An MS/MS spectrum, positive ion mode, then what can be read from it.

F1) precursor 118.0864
strong (>30%): 72.081 [C4H10N+ loss of CH2O2] 118.087 [precursor]
medium (5-30%): 64.016 77.932 78.032 100.112 101.005 107.897
Assignment: Composition C5H12NO2+; not identified further. Class: Carboxylic acids and derivatives. Estimated probability 1.00. Elutes at 0.4 min.

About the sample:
Sample origin: Staphylococcus aureus
Mass spectrometer: Q Exactive
Preparation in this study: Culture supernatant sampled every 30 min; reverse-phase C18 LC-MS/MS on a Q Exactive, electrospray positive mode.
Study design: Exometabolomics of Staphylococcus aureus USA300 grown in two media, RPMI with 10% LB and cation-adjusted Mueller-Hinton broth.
This injection: time: 210 min; method: C18 reverse phase, positive ESI, Q Exactive; material: culture supernatant; strain: USA300; medium: RPMI + 10% LB
Title: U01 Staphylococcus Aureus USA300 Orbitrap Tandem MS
Tags: RPMI, CA-MHB, Exometabolomics
Repository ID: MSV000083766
